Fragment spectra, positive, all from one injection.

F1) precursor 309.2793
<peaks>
(81.070,0.40) C6H9+
(83.086,0.47) C6H11+
(85.029,0.49) C4H5O2+
(95.087,0.48)
(97.066,0.14) C6H9O+
(97.103,0.45)
(99.045,0.19) C5H7O2+
(109.101,0.36) C8H13+
(111.082,0.15) C7H11O+
(113.061,0.23)
(121.103,0.16)
(123.117,0.27) C9H15+
(270.279,0.27)
(309.278,1.00) precursor
</peaks>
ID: Ion formula C20H37O2+; adduct and structure open. Estimated probability 1.00. RT 351 s.

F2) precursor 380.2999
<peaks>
(81.071,0.12)
(83.086,0.07) C6H11+
(85.102,0.28) C6H13+
(89.060,1.00) C4H9O2+
(93.071,0.05) C7H9+
(95.087,0.17)
(97.103,0.11)
(109.103,0.10)
(123.118,0.05)
(133.086,0.46) C6H13O3+
(177.115,0.11) C11H15NO+•
(195.123,0.56) C8H19O5+
(335.279,0.46) C18H39O5+ (loss of CH3NO)
(336.283,0.17)
</peaks>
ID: Likely formula C19H38O6 ([M+NH4]+, ion C19H42NO6+). Estimated probability 0.93. RT 353 s.

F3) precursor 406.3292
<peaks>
(89.060,0.03)
(133.086,0.01)
(283.263,0.04) C18H35O2+
(360.323,0.73) C22H43NNaO+ (loss of CH2O2)
(361.327,0.22)
(362.329,0.02)
(406.329,1.00) precursor
</peaks>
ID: Likely formula C23H45NO3 ([M+Na]+, ion C23H45NNaO3+). Another ion of the same compound would help confirm this. Estimated probability 0.91. RT 348 s.

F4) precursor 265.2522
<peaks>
(81.070,0.45) C6H9+
(83.086,0.43) C6H11+
(95.086,0.56) C7H11+
(97.102,0.40) C7H13+
(98.985,0.21)
(107.087,0.16)
(109.101,0.40) C8H13+
(111.117,0.19) C8H15+
(121.101,0.32) C9H13+
(123.117,0.19) C9H15+
(135.119,0.31)
(149.132,0.23) C11H17+
(247.242,0.44) C18H31+ (loss of H2O)
(265.252,1.00) precursor
</peaks>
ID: Ion formula C18H33O+; adduct and structure open. Likely class: Fatty Acyls. Estimated probability 1.00. RT 336 s.

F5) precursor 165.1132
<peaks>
(83.061,0.33) C4H7N2+ (loss of C4H6N2)
(84.045,0.02)
(107.061,0.24) C6H7N2+ (loss of C2H6N2)
(115.964,0.05)
(124.087,1.00) C6H10N3+ (loss of C2H3N)
(125.071,0.09)
(125.082,0.07) C5H9N4+ (loss of C3H4)
(125.091,0.04)
(148.087,0.49) C8H10N3+ (loss of NH3)
(149.071,0.02)
(149.092,0.05)
(165.113,0.61) precursor
</peaks>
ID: Ion formula C8H13N4+; adduct and structure open. Estimated probability 1.00. RT 462 s.

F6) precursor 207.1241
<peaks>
(83.061,0.16) C4H7N2+
(84.045,0.03)
(86.061,0.03)
(107.086,0.02)
(124.087,0.23) C6H10N3+ (loss of C4H5NO)
(125.071,0.03)
(148.087,0.24) C8H10N3+ (loss of C2H5NO)
(149.071,0.31) C8H9N2O+ (loss of C2H6N2)
(150.065,0.10)
(165.113,1.00) C8H13N4+ (loss of C2H2O)
(166.061,0.04)
(166.097,0.30) C8H12N3O+ (loss of C2H3N)
(166.117,0.09)
(207.124,0.27) precursor
</peaks>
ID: Ion formula C10H15N4O+; adduct and structure open. Estimated probability 0.99. RT 348 s.

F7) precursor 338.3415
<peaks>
(81.070,0.36) C6H9+
(83.086,0.55) C6H11+
(85.103,0.17)
(95.086,0.39) C7H11+
(97.102,0.57) C7H13+
(109.101,0.27) C8H13+
(111.117,0.29) C8H15+
(114.093,0.19)
(121.101,0.25) C9H13+
(135.117,0.29) C10H15+
(149.132,0.21) C11H17+
(303.304,0.26) C22H39+ (loss of H2O + NH3)
(321.314,0.35)
(338.341,1.00) precursor
</peaks>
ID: Ion formula C22H44NO+; adduct and structure open. Likely class: Fatty Acyls. Estimated probability 1.00. RT 339 s.

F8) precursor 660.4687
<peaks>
(83.086,0.36) C6H11+
(95.087,0.28)
(111.082,0.27)
(136.063,0.25)
(175.099,0.40) C11H13NO+•
(189.113,0.30) C9H17O4+
(213.112,1.00) C11H17O4+
(227.128,0.61) C12H19O4+
(241.144,0.39) C13H21O4+
(369.191,0.29)
(387.201,0.37) C19H31O8+
(469.352,0.39) C27H49O6+
(497.383,0.29) C29H53O6+
(625.444,0.25)
</peaks>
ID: Ion formula C35H66NO10+; adduct and structure open. Likely class: Glycerolipids. Estimated probability 1.00. RT 349 s.

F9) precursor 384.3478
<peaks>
(81.069,0.16) C6H9+
(83.085,0.23) C6H11+
(95.085,0.19)
(97.100,0.27)
(109.101,0.13) C8H13+
(111.117,0.14) C8H15+
(114.091,0.11) C6H12NO+
(121.101,0.12) C9H13+
(135.117,0.14) C10H15+
(151.086,0.16)
(303.304,0.20) C22H39+ (loss of CH7NO3)
(321.315,0.30) C22H41O+ (loss of CH5NO2)
(338.341,1.00) C22H44NO+ (loss of CH2O2)
(339.345,0.33)
</peaks>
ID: Likely formula C23H45NO3 ([M+H]+, ion C23H46NO3+). Estimated probability 0.95. RT 349 s.
Chance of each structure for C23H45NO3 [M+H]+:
  23-amino-23-oxotricosanoic acid, NC(=O)CCCCCCCCCCCCCCCCCCCCCC(=O)O, p=0.09
  2-amino-8-oxotricosanoic acid, CCCCCCCCCCCCCCCC(=O)CCCCCC(N)C(=O)O, p=0.05
  something else, p=0.86

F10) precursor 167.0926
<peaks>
(109.076,0.04)
(122.072,0.02)
(124.087,0.29) C6H10N3+ (loss of HNCO)
(125.082,1.00) C5H9N4+ (loss of C2H2O)
(126.066,0.04)
(126.078,0.02)
(126.086,0.06)
(126.102,0.02)
(150.066,0.10) C7H8N3O+ (loss of NH3)
(150.102,0.05)
(167.092,0.13) precursor
</peaks>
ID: Ion formula C7H11N4O+; adduct and structure open. Estimated probability 0.98. RT 397 s.

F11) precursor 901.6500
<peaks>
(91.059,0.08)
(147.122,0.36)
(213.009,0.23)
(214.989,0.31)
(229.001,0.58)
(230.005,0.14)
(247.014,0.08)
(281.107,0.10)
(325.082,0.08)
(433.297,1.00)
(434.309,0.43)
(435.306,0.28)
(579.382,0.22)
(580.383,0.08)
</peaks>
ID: Not annotated. RT 425 s.

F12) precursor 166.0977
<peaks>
(83.061,0.06) C4H7N2+ (loss of C4H5NO)
(84.045,0.15) C4H6NO+ (loss of C4H6N2)
(122.072,0.05) C6H8N3+ (loss of C2H4O)
(123.092,0.09) C7H11N2+ (loss of HNCO)
(124.087,1.00) C6H10N3+ (loss of C2H2O)
(125.071,0.10) C6H9N2O+ (loss of C2H3N)
(125.082,0.70)
(126.066,0.09) C5H8N3O+ (loss of C3H4)
(148.087,0.07) C8H10N3+ (loss of H2O)
(149.023,0.16)
(149.071,0.24) C8H9N2O+ (loss of NH3)
(150.066,0.29) C7H8N3O+ (loss of CH4)
(150.102,0.06)
(166.097,0.63) precursor
</peaks>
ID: Ion formula C8H12N3O+; adduct and structure open. Estimated probability 0.99. RT 357 s.

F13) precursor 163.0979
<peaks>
(81.046,0.32)
(82.053,0.19)
(83.062,0.13)
(95.061,0.14) C5H7N2+ (loss of C3H4N2)
(97.078,0.15)
(105.034,0.12)
(121.076,0.10) C7H9N2+ (loss of CH2N2)
(122.072,0.97) C6H8N3+ (loss of C2H3N)
(123.068,0.09)
(123.080,0.24) C6H9N3+•
(124.087,0.16) C6H10N3+ (loss of C2HN)
(136.087,0.39) C7H10N3+ (loss of HCN)
(140.082,0.12)
(163.098,1.00) precursor
</peaks>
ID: Ion formula C8H11N4+; adduct and structure open. Estimated probability 1.00. RT 380 s.

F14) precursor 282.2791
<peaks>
(81.070,0.65) C6H9+
(83.086,1.00) C6H11+
(85.102,0.34) C6H13+
(95.086,0.73) C7H11+
(97.102,1.00) C7H13+
(107.086,0.34) C8H11+
(109.101,0.57) C8H13+
(111.117,0.49) C8H15+
(121.101,0.47) C9H13+
(134.098,0.60)
(135.117,0.58) C10H15+
(149.132,0.44) C11H17+
(247.242,0.77) C18H31+ (loss of H2O + NH3)
(265.252,0.67) C18H33O+ (loss of NH3)
</peaks>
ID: Ion formula C18H36NO+; adduct and structure open. Likely class: Fatty Acyls. May be an in-source fragment. Estimated probability 1.00. RT 341 s.

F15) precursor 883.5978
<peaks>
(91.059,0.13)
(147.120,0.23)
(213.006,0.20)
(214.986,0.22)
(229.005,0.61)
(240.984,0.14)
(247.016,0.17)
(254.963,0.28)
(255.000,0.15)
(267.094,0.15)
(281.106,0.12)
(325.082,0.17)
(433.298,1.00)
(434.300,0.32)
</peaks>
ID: Unknown. RT 395 s.

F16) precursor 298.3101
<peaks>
(81.071,0.01)
(83.087,0.01)
(88.076,0.02) C4H10NO+
(89.061,0.01)
(95.086,0.01) C7H11+
(97.102,0.01) C7H13+
(102.092,0.04) C5H12NO+
(116.107,0.02) C6H14NO+
(186.221,0.03) C12H28N+
(298.311,1.00) precursor
</peaks>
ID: Best ion formula, uncertain: C19H40NO+. Estimated probability 0.83. RT 356 s.

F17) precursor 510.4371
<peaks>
(83.087,0.06) C6H11+
(85.102,0.17) C6H13+
(87.045,0.04)
(89.060,1.00)
(95.087,0.05)
(97.103,0.08)
(111.118,0.03)
(133.086,0.57)
(177.115,0.16)
(283.174,0.17) C12H27O7+
(327.207,0.05)
(467.362,0.04)
(493.410,0.11) C27H57O7+ (loss of NH3)
(494.423,0.07)
</peaks>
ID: Likely formula C27H56O7 ([M+NH4]+, ion C27H60NO7+). Likely class: Organooxygen compounds. Estimated probability 0.98. RT 349 s.
Chance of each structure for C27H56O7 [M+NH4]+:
  CCCCCCCCCCCCCCCOCCOCCOCCOCCOCCOCCO, p=0.50
  something else, p=0.50

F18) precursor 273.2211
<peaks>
(81.070,0.01) C6H9+
(95.086,0.01) C7H11+
(107.086,0.01) C8H11+
(109.101,0.01) C8H13+
(119.086,0.01)
(167.143,0.01) C11H19O+
(177.163,0.03) C13H21+ (loss of C6H8O)
(188.228,0.01)
(203.143,0.19) C14H19O+ (loss of C5H10)
(204.146,0.04)
(210.221,0.01)
(217.158,0.02) C15H21O+ (loss of C4H8)
(232.069,0.01)
(273.221,1.00) precursor
</peaks>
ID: Likely formula C19H28O ([M+H]+, ion C19H29O+). Estimated probability 0.90. RT 335 s.

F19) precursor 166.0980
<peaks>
(83.061,0.07) C4H7N2+ (loss of C4H5NO)
(109.076,0.03)
(124.087,1.00) C6H10N3+ (loss of C2H2O)
(125.071,0.08) C6H9N2O+ (loss of C2H3N)
(125.082,0.56)
(125.090,0.09)
(148.087,0.04) C8H10N3+ (loss of H2O)
(150.066,0.02)
(150.102,0.04)
(166.097,0.29) precursor
</peaks>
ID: Likely formula C8H11N3O ([M+H]+, ion C8H12N3O+). Estimated probability 0.90. RT 427 s.
Chance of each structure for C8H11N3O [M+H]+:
  N-(2,5-dimethylpyrimidin-4-yl)acetamide, CC(=O)Nc1nc(C)ncc1C (in silico), p=0.09
  CC(=O)Nc1cnc(C)nc1C (in silico), p=0.04
  CC(=O)Nc1nc(C)cnc1C (in silico), p=0.04
  something else, p=0.83

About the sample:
Mass spectrometer: Q Exactive
Study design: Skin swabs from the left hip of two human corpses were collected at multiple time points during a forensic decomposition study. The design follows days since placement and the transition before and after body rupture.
Sample: run type: blank
Data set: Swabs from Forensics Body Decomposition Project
